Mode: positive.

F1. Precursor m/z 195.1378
135.1169 = 100 C10H15+ (C2H4O2 lost)
81.0705 = 31 C6H9+
177.1275 = 28 C12H17O+ (H2O lost)
93.0704 = 26 C7H9+
107.0859 = 19 C8H11+ (C4H8O2 lost)
121.1014 = 17 C9H13+ (C3H6O2 lost)
95.0860 = 16 C7H11+
195.1382 = 16 precursor
133.1012 = 12 C10H13+ (C2H6O2 lost)
159.1169 = 11 C12H15+ (2 H2O lost)
149.1324 = 11 C11H17+ (CH2O2 lost)
135.0442 = 10
136.1202 = 6
79.0548 = 5 C6H7+
113.9641 = 4
135.0809 = 4 C9H11O+ (C3H8O lost)
55.0550 = 4
163.1118 = 4
69.0706 = 4
67.0550 = 3
121.0650 = 3
101.0603 = 3
119.0861 = 3
136.0476 = 3
58.0660 = 3
131.9744 = 3
91.0547 = 3
105.0702 = 3
Call: The ion is C12H19O2+. Retention time: 404 s.

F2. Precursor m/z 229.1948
229.1951 = 100 precursor
133.1010 = 15 C10H13+ (C7H12 lost)
173.1334 = 13 C13H17+ (C4H8 lost)
135.1175 = 13 C10H15+ (C7H10 lost)
159.1167 = 12 C12H15+ (C5H10 lost)
121.1013 = 11 C9H13+
95.0859 = 10 C7H11+
81.0704 = 10 C6H9+
119.0859 = 10 C9H11+
147.1169 = 10 C11H15+ (C6H10 lost)
93.0703 = 9 C7H9+
145.1014 = 8 C11H13+ (C6H12 lost)
105.0704 = 7 C8H9+
131.0850 = 7 C10H11+ (C7H14 lost)
107.0861 = 6 C8H11+
187.1483 = 6 C14H19+ (C3H6 lost)
211.1475 = 5
148.0868 = 5
149.1325 = 5 C11H17+ (C6H8 lost)
201.1629 = 4
117.0700 = 4 C9H9+
169.1008 = 3
179.0840 = 3
109.1014 = 3 C8H13+
150.9922 = 3
159.8960 = 3
79.0548 = 3 C6H7+
Call: The ion is C17H25+. Retention time: 402 s.

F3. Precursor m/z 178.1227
178.1225 = 100 precursor
119.0494 = 47 C8H7O+ (C3H9N lost)
155.9745 = 24
58.0659 = 16 C3H8N+
91.0548 = 14 C7H7+ (C4H9NO lost)
128.9509 = 9
88.0218 = 6
102.9491 = 6
142.9661 = 5
132.9583 = 5
146.9616 = 5
88.1214 = 4
80.0433 = 4
78.0320 = 4
Call: The ion is C11H16NO+. Retention time: 530 s.
Ranked candidates for C11H16NO [M]+: trimethyl(phenacyl)azanium, C[N+](C)(C)CC(=O)c1ccccc1: 0.23; (3-formylphenyl)methyl-trimethylazanium, C[N+](C)(C)Cc1cccc(C=O)c1: 0.18; (2-formylphenyl)methyl-trimethylazanium, C[N+](C)(C)Cc1ccccc1C=O: 0.17; (4-formylphenyl)methyl-trimethylazanium, C[N+](C)(C)Cc1ccc(C=O)cc1: 0.04; not listed: 0.38

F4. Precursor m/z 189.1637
189.1641 = 100 precursor
107.0859 = 22 C8H11+ (C6H10 lost)
133.1013 = 21 C10H13+ (C4H8 lost)
95.0860 = 20 C7H11+ (C7H10 lost)
81.0707 = 16 C6H9+
147.1171 = 16 C11H15+ (C3H6 lost)
148.0867 = 15
93.0705 = 15 C7H9+ (C7H12 lost)
105.0703 = 11 C8H9+ (C6H12 lost)
149.0240 = 11
119.0858 = 9 C9H11+ (C5H10 lost)
109.1017 = 8 C8H13+ (C6H8 lost)
91.0551 = 7 C7H7+ (C7H14 lost)
174.1039 = 6
121.1008 = 6 C9H13+ (C5H8 lost)
161.1318 = 6
157.9792 = 5
135.1167 = 5 C10H15+ (C4H6 lost)
134.9391 = 5
Call: The ion is C14H21+. Retention time: 397 s.

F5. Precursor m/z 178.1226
178.1224 = 100 precursor
119.0493 = 58 C8H7O+ (C3H9N lost)
58.0659 = 31 C3H8N+
95.0861 = 21 C7H11+ (C4H5NO lost)
121.1015 = 14 C9H13+ (C2H3NO lost)
107.0860 = 13 C8H11+ (C3H5NO lost)
135.1170 = 13 C10H15+ (HNCO lost)
81.0705 = 13 C6H9+ (C5H7NO lost)
91.0548 = 12 C7H7+ (C4H9NO lost)
93.0705 = 8 C7H9+ (C4H7NO lost)
149.0964 = 8 C10H13O+ (CH3N lost)
155.9746 = 7
109.1018 = 6 C8H13+ (C3H3NO lost)
67.0552 = 6 C5H7+
97.1023 = 5 C7H13+ (C4H3NO lost)
122.1052 = 5
55.0552 = 4 C4H7+
88.0217 = 4
77.0033 = 4
135.0807 = 4 C9H11O+ (C2H5N lost)
56.0027 = 3
54.0271 = 3
Call: The ion is C11H16NO+. Retention time: 408 s.
Ranked candidates for C11H16NO [M]+: (2-formylphenyl)methyl-trimethylazanium, C[N+](C)(C)Cc1ccccc1C=O: 0.21; trimethyl(phenacyl)azanium, C[N+](C)(C)CC(=O)c1ccccc1: 0.16; (4-formylphenyl)methyl-trimethylazanium, C[N+](C)(C)Cc1ccc(C=O)cc1: 0.11; (3-formylphenyl)methyl-trimethylazanium, C[N+](C)(C)Cc1cccc(C=O)c1: 0.08; not listed: 0.44

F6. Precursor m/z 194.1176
194.1174 = 100 precursor
135.0441 = 50 C8H7O2+ (C3H9N lost)
58.0659 = 15 C3H8N+
189.7746 = 3
138.0659 = 3
169.2125 = 3
165.9863 = 3
135.0912 = 3
54.9148 = 2
58.0684 = 2
Call: C11H16NO2+; most likely C11H15NO2 as [M+H]+. No structure assigned. Retention time: 537 s.
Ranked candidates for C11H15NO2 [M+H]+: pentyl pyridine-4-carboxylate, CCCCCOC(=O)c1ccncc1: 0.17; not listed: 0.83

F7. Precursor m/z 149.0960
149.0962 = 100 precursor
93.0704 = 35 C7H9+ (C3H4O lost)
121.1014 = 25 C9H13+ (CO lost)
107.0859 = 21 C8H11+ (C2H2O lost)
81.0705 = 16 C6H9+ (C4H4O lost)
121.0287 = 15
79.0549 = 10 C6H7+ (C4H6O lost)
105.0702 = 8 C8H9+ (C2H4O lost)
67.0550 = 5 C5H7+ (C5H6O lost)
69.0705 = 4 C5H9+ (C5H4O lost)
91.0544 = 3 C7H7+ (C3H6O lost)
65.0393 = 3 C5H5+ (C5H8O lost)
95.0859 = 2 C7H11+ (C3H2O lost)
123.0805 = 2 C8H11O+ (C2H2 lost)
121.0396 = 2
83.0861 = 2 C6H11+ (C4H2O lost)
119.0859 = 2 C9H11+ (CH2O lost)
111.0444 = 1
95.0495 = 1
93.0339 = 1
55.0550 = 1
126.9720 = 1
94.0738 = 1
122.0315 = 1
122.1047 = 1
108.0889 = 1
Call: The ion is C10H13O+. Retention time: 406 s.
Ranked candidates for C10H12O [M+H]+: Mesitaldehyde, Cc1cc(C)c(C=O)c(C)c1: 0.09; Cuminaldehyde, CC(C)c1ccc(C=O)cc1: 0.03; 2,4,5-trimethylbenzaldehyde, Cc1cc(C)c(C=O)cc1C: 0.03; not listed: 0.85

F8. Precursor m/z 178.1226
178.1224 = 100 precursor
119.0494 = 58 C8H7O+ (C3H9N lost)
58.0660 = 23 C3H8N+
155.9748 = 21
91.0548 = 16 C7H7+ (C4H9NO lost)
146.9613 = 8
113.9638 = 6
128.9506 = 6
141.9591 = 5
72.9379 = 5
89.1181 = 4
111.0937 = 4
88.0220 = 4
Call: The ion is C11H16NO+. Retention time: 500 s.
Ranked candidates for C11H16NO [M]+: (2-formylphenyl)methyl-trimethylazanium, C[N+](C)(C)Cc1ccccc1C=O: 0.28; trimethyl(phenacyl)azanium, C[N+](C)(C)CC(=O)c1ccccc1: 0.17; (3-formylphenyl)methyl-trimethylazanium, C[N+](C)(C)Cc1cccc(C=O)c1: 0.11; (4-formylphenyl)methyl-trimethylazanium, C[N+](C)(C)Cc1ccc(C=O)cc1: 0.07; not listed: 0.37

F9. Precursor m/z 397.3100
397.3087 = 100 precursor
81.0706 = 28 C6H9+
109.1016 = 27 C8H13+
95.0860 = 25 C7H11+
159.1168 = 22 C12H15+
379.2987 = 21
107.0861 = 20 C8H11+
161.1327 = 18 C12H17+
147.1171 = 15 C11H15+
145.1013 = 15 C11H13+
173.1329 = 15 C13H17+
215.1794 = 14 C16H23+
105.0705 = 13 C8H9+
93.0705 = 12 C7H9+
121.1013 = 12 C9H13+
213.1642 = 12 C16H21+
255.2113 = 12 C19H27+
135.1171 = 12 C10H15+
187.1485 = 12 C14H19+
175.1482 = 12 C13H19+
131.0857 = 12 C10H11+
69.0707 = 12 C5H9+
201.1636 = 11 C15H21+
241.1957 = 11 C18H25+
97.1018 = 11 C7H13+
149.1326 = 11 C11H17+
119.0860 = 10 C9H11+
185.1335 = 10 C14H17+
Call: The ion is C27H41O2+. Class: Steroids and steroid derivatives. Retention time: 380 s.
Ranked candidates: 3beta,7alpha-Dihydroxy-5-cholestenoate, CC(CCCC(C)C1CCC2C3C(O)C=C4CC(O)CCC4(C)C3CCC12C)C(=O)O as [M+H-2H2O]+: 0.22; CC(CCCC(C)C1CCC2C3C=CC4=CC(O)CCC4(C)C3CCC12C)C(=O)O as [M+H-H2O]+: 0.04; 3beta,4beta-dihydroxycholest-5-en-26-oate, CC(CCCC(C)C1CCC2C3CC=C4C(O)C(O)CCC4(C)C3CCC12C)C(=O)O as [M+H-2H2O]+: 0.04; not listed: 0.70

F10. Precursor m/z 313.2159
133.1013 = 100 C10H13+
313.2171 = 22 precursor
119.0852 = 12 C9H11+
134.1042 = 6
145.1011 = 6 C11H13+
171.1170 = 6 C13H15+
157.1010 = 5 C12H13+
95.0862 = 4 C7H11+
199.1468 = 4
81.0708 = 4
159.1165 = 4
213.1645 = 3
71.0864 = 3
121.1011 = 3
83.0861 = 3
239.2775 = 3
57.0708 = 2
263.2369 = 2
Call: The ion is C21H29O2+. Retention time: 377 s.
Ranked candidates for C21H28O2 [M+H]+: CC(=O)OC1CCC2C3CCc4cc(C)ccc4C3CCC12C: 0.13; CC(=O)OC1CCC2C3CCc4c(C)cccc4C3CCC12C: 0.08; not listed: 0.79

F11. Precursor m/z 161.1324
161.1325 = 100 precursor
119.0860 = 61 C9H11+ (C3H6 lost)
105.0703 = 45 C8H9+ (C4H8 lost)
133.1014 = 44 C10H13+ (C2H4 lost)
91.0550 = 19 C7H7+ (C5H10 lost)
93.0704 = 13 C7H9+ (C5H8 lost)
111.9688 = 10
79.0549 = 9 C6H7+ (C6H10 lost)
137.9672 = 8
133.0651 = 6
95.0860 = 6 C7H11+ (C5H6 lost)
58.9824 = 5
Call: The ion is C12H17+. Retention time: 428 s.
Ranked candidates for C12H18O [M+H-H2O]+: CC1(C)C2CC=C(C3(O)CC3)C1C2: 0.11; 2-ethenyl-6-ethylidenebicyclo[2.2.2]octan-2-ol, C=CC1(O)CC2CCC1C(=CC)C2: 0.08; not listed: 0.81

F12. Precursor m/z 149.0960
149.0962 = 100 precursor
93.0704 = 26 C7H9+ (C3H4O lost)
121.1015 = 21 C9H13+ (CO lost)
107.0861 = 10 C8H11+ (C2H2O lost)
121.0282 = 8
105.0702 = 7 C8H9+ (C2H4O lost)
79.0548 = 7 C6H7+ (C4H6O lost)
91.0546 = 5 C7H7+ (C3H6O lost)
81.0705 = 4 C6H9+ (C4H4O lost)
67.9357 = 4
130.0291 = 3
126.9726 = 3
65.0394 = 3 C5H5+ (C5H8O lost)
119.0858 = 3 C9H11+ (CH2O lost)
108.0559 = 2
145.0045 = 2
56.9657 = 2
107.0493 = 2 C7H7O+ (C3H6 lost)
Call: The ion is C10H13O+. Retention time: 370 s.

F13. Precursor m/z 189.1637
189.1638 = 100 precursor
107.0859 = 24 C8H11+ (C6H10 lost)
133.1016 = 24 C10H13+ (C4H8 lost)
95.0861 = 20 C7H11+ (C7H10 lost)
148.0874 = 18
93.0704 = 14 C7H9+ (C7H12 lost)
149.0234 = 13
119.0861 = 13 C9H11+ (C5H10 lost)
107.0610 = 9
121.1017 = 9 C9H13+ (C5H8 lost)
147.1170 = 8 C11H15+ (C3H6 lost)
174.1049 = 7
105.0703 = 7 C8H9+ (C6H12 lost)
81.0703 = 7 C6H9+
105.0324 = 6
Call: The ion is C14H21+. Retention time: 467 s.

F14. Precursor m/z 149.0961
149.0962 = 100 precursor
121.1015 = 18 C9H13+ (CO lost)
93.0703 = 16 C7H9+ (C3H4O lost)
121.0284 = 14
107.0859 = 9 C8H11+ (C2H2O lost)
105.0707 = 7 C8H9+ (C2H4O lost)
67.9356 = 7
126.9722 = 6
140.9513 = 6
91.0548 = 4 C7H7+ (C3H6O lost)
144.9830 = 4
79.0547 = 3 C6H7+ (C4H6O lost)
98.8950 = 3
81.0707 = 3 C6H9+ (C4H4O lost)
95.0496 = 3 C6H7O+ (C4H6 lost)
51.9406 = 2
Call: The ion is C10H13O+. Retention time: 436 s.

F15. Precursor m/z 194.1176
194.1177 = 100 precursor
135.0442 = 57 C8H7O2+ (C3H9N lost)
58.0659 = 18 C3H8N+
95.0859 = 8 C7H11+ (C4H5NO2 lost)
177.1633 = 8
121.1013 = 6 C9H13+ (C2H3NO2 lost)
135.1169 = 6 C10H15+ (CHNO2 lost)
69.0706 = 5 C5H9+
97.1016 = 5 C7H13+ (C4H3NO2 lost)
55.0550 = 5 C4H7+
109.1014 = 4 C8H13+ (C3H3NO2 lost)
107.0861 = 4 C8H11+ (C3H5NO2 lost)
83.0861 = 4 C6H11+
81.0705 = 4 C6H9+
107.0497 = 4 C7H7O+ (C4H9NO lost)
93.0702 = 4 C7H9+
136.0472 = 3
56.9657 = 3
111.0803 = 2 C7H11O+ (C4H5NO lost)
67.0548 = 2 C5H7+
189.0436 = 2
171.0335 = 2
138.0663 = 2
97.0649 = 2
57.0707 = 2
59.0738 = 2
177.7834 = 1
111.9679 = 1
Call: The ion is C11H16NO2+. Retention time: 416 s.
Ranked candidates for C11H16NO2 [M]+: (4-carboxyphenyl)methyl-trimethylazanium, C[N+](C)(C)Cc1ccc(C(=O)O)cc1: 0.30; not listed: 0.70

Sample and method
Sample origin: Rattus norvegicus
Instrument: Q Exactive
Extract: methanol-water methanol-water (1:1)
Latitude and longitude as deposited: 42.06 N, 87.67 W
Strain: Sprague Dawley
Sleep: ad libitum
Method: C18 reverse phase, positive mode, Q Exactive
Time: time point 3
Material: feces
Treatment: prebiotic diet (GOS and polydextrose)
Dataset: ONR Primary - Stool and Plasma
